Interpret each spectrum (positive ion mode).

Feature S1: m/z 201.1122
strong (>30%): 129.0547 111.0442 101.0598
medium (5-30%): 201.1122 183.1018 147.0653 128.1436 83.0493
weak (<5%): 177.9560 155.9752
The ion is C10H17O4+. Possibly formed in the source. (p = 1.00). Retention 0.5 min.
Peaks:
  83.0493 = C5H7O+
  101.0598 = C5H9O2+
  111.0442 = C6H7O2+ loss of C4H10O2
  129.0547 = C6H9O3+ loss of C4H8O
  147.0653 = C6H11O4+ loss of C4H6
  183.1018 = C10H15O3+ loss of H2O
  201.1122 = precursor

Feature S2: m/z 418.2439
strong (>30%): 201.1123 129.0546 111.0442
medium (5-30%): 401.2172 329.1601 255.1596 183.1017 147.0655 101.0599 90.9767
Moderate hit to (AA-BD)2 cylic, O1CCCCOC(=O)CCCCC(=O)OCCCCOC(=O)CCCCC1=O; C20H32O8 as [M+NH4]+. The formula is firmer than the structure. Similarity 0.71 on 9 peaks. Retention 0.6 min.
Peaks:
  101.0599 = C5H9O2+
  111.0442 = C6H7O2+
  129.0546 = C6H9O3+
  147.0655 = C6H11O4+
  183.1017 = C10H15O3+
  201.1123 = C10H17O4+
  255.1596 = C14H23O4+
  401.2172 = C20H33O8+ loss of NH3

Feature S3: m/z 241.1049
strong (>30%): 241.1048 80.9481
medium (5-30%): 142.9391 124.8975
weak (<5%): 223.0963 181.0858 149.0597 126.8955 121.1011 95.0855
Not annotated. Retention 0.8 min.

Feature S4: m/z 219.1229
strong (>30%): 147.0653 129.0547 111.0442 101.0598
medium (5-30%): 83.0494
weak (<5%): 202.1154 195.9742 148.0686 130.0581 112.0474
C10H19O5+; most likely C10H18O5 as [M+H]+. No structure assigned. (p = 1.00). Retention 0.5 min.
Peaks:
  83.0494 = C5H7O+
  101.0598 = C5H9O2+
  111.0442 = C6H7O2+
  129.0547 = C6H9O3+ loss of C4H10O2
  147.0653 = C6H11O4+ loss of C4H8O
Ranked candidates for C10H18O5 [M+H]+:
  6-(2-hydroxybutoxy)-6-oxohexanoic acid, CCC(O)COC(=O)CCCCC(=O)O 0.07
  6-(3-hydroxybutoxy)-6-oxohexanoic acid, CC(O)CCOC(=O)CCCCC(=O)O 0.06
  AA-BD linear, O=C(O)CCCCC(=O)OCCCCO 0.05
  not listed 0.82

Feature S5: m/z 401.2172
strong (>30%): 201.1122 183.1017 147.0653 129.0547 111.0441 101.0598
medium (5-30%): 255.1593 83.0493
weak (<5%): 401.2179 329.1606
The ion is C20H33O8+. Class: Carboxylic acids and derivatives. (p = 1.00). Retention 0.4 min.
Peaks:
  83.0493 = C5H7O+
  101.0598 = C5H9O2+
  111.0441 = C6H7O2+
  129.0547 = C6H9O3+
  147.0653 = C6H11O4+
  183.1017 = C10H15O3+
  201.1122 = C10H17O4+
  255.1593 = C14H23O4+
  401.2179 = precursor

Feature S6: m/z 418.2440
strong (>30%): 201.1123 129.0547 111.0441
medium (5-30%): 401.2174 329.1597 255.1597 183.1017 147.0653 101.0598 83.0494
C20H32O8, [M+NH4]+: (AA-BD)2 cylic or an isomer (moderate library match). O=C1CCCCC(=O)OCCCCOC(=O)CCCCC(=O)OCCCCO1. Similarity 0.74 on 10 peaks. Retention 0.5 min.
Peaks:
  83.0494 = C5H7O+
  101.0598 = C5H9O2+
  111.0441 = C6H7O2+
  129.0547 = C6H9O3+
  147.0653 = C6H11O4+
  183.1017 = C10H15O3+
  201.1123 = C10H17O4+
  255.1597 = C14H23O4+
  401.2174 = C20H33O8+ loss of NH3

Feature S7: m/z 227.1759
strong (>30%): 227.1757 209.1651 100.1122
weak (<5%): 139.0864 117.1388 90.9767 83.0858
The ion is C12H23N2O2+. (p = 1.00). Retention 0.5 min.
Peaks:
  83.0858 = C6H11+
  100.1122 = C6H14N+
  209.1651 = C12H21N2O+ loss of H2O
  227.1757 = precursor

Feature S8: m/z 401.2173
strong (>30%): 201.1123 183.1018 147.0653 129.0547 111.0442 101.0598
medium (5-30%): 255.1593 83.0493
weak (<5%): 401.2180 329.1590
The ion is C20H33O8+. (p = 1.00). Retention 0.5 min.
Peaks:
  83.0493 = C5H7O+
  101.0598 = C5H9O2+
  111.0442 = C6H7O2+
  129.0547 = C6H9O3+
  147.0653 = C6H11O4+
  183.1018 = C10H15O3+
  201.1123 = C10H17O4+
  255.1593 = C14H23O4+
  329.1590 = C16H25O7+ loss of C4H8O
  401.2180 = precursor

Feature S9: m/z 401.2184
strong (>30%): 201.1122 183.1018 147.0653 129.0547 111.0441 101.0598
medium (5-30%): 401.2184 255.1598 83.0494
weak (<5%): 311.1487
The ion is C20H33O8+. (p = 1.00). Retention 0.5 min.
Peaks:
  83.0494 = C5H7O+
  101.0598 = C5H9O2+
  111.0441 = C6H7O2+
  129.0547 = C6H9O3+
  147.0653 = C6H11O4+
  183.1018 = C10H15O3+
  201.1122 = C10H17O4+
  255.1598 = C14H23O4+
  401.2184 = precursor

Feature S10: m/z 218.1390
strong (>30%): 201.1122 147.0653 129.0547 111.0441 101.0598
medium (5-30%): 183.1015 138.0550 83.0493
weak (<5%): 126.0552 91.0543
The ion is C10H20NO4+. (p = 1.00). Retention 0.5 min.
Peaks:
  83.0493 = C5H7O+
  101.0598 = C5H9O2+
  111.0441 = C6H7O2+
  129.0547 = C6H9O3+ loss of C4H11NO
  147.0653 = C6H11O4+ loss of C4H9N
  183.1015 = C10H15O3+ loss of H2O + NH3
  201.1122 = C10H17O4+ loss of NH3

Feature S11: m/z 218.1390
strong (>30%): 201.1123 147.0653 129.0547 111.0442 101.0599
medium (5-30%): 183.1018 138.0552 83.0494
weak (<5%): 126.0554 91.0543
The ion is C10H20NO4+. (p = 1.00). Retention 0.8 min.
Peaks:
  83.0494 = C5H7O+
  101.0599 = C5H9O2+
  111.0442 = C6H7O2+
  129.0547 = C6H9O3+ loss of C4H11NO
  147.0653 = C6H11O4+ loss of C4H9N
  183.1018 = C10H15O3+ loss of H2O + NH3
  201.1123 = C10H17O4+ loss of NH3

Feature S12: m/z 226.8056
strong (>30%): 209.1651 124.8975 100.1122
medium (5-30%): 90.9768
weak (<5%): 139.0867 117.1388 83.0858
No annotation. Retention 0.8 min.

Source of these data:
Source given for the study: environmental samples
Instrument: Q Exactive
Study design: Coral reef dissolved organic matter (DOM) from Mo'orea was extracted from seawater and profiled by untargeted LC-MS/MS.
Setting: coral reef, Mo'orea
Method: Q Exactive LC-MS/MS, PPL extract
Material: seawater DOM (PPL extract)
Dataset: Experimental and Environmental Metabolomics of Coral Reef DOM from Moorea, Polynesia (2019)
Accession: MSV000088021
